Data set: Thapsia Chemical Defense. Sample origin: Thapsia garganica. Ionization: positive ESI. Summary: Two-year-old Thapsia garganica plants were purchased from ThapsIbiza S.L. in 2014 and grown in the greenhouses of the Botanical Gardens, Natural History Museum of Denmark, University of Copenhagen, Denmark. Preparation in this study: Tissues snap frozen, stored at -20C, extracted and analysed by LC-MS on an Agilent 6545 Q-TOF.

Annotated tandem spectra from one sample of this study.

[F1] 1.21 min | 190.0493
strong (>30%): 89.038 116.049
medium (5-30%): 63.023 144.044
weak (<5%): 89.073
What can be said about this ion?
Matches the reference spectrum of Kynurenic acid. Formula C10H7NO3, ion [M+H]+, structure O=C(O)c1cc(=O)c2ccccc2[nH]1.
Peak assignments: m/z 63.023 C5H3+; m/z 89.038 C7H5+; m/z 116.049 C8H6N+ (loss of C2H2O3); m/z 144.044 C9H6NO+ (loss of CH2O2)

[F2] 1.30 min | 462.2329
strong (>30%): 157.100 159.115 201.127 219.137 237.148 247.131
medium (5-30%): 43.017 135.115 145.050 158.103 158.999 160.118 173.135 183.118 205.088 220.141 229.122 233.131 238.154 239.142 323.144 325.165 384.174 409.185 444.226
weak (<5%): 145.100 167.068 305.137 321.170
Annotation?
Likely formula C21H32O10 ([M+NH4]+, ion C21H36NO10+).
Peak assignments: m/z 43.017 C2H3O+; m/z 145.100 C11H13+; m/z 157.100 C12H13+; m/z 159.115 C12H15+; m/z 201.127 C14H17O+; m/z 219.137 C14H19O2+; m/z 229.122 C15H17O2+; m/z 233.131 C18H17+; m/z 237.148 C14H21O3+; m/z 239.142 C17H19O+; m/z 247.131 C15H19O3+; m/z 321.170 C18H25O5+; m/z 325.165 C17H25O6+; m/z 409.185 C21H29O8+ (loss of 2 H2O + NH3)

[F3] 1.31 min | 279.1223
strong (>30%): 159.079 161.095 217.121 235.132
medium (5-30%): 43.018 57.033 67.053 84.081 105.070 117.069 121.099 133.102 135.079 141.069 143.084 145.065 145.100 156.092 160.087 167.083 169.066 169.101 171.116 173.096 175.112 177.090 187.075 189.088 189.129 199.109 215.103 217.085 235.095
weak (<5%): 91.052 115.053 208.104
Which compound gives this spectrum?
Likely formula C15H18O5 ([M+H]+, ion C15H19O5+).
Peak assignments: m/z 43.018 C2H3O+; m/z 57.033 C3H5O+; m/z 67.053 C5H7+; m/z 105.070 C8H9+; m/z 117.069 C9H9+; m/z 133.102 C10H13+; m/z 141.069 C11H9+; m/z 143.084 C11H11+; m/z 145.065 C10H9O+; m/z 145.100 C11H13+; m/z 159.079 C11H11O+; m/z 161.095 C11H13O+; m/z 169.101 C13H13+; m/z 171.116 C13H15+; m/z 173.096 C12H13O+; m/z 175.112 C12H15O+; m/z 177.090 C11H13O2+; m/z 187.075 C12H11O2+ (loss of C3H8O3); m/z 217.085 C13H13O3+ (loss of C2H6O2); m/z 217.121 C14H17O2+ (loss of CH2O3); m/z 235.095 C13H15O4+ (loss of C2H4O); m/z 235.132 C14H19O3+ (loss of CO2)
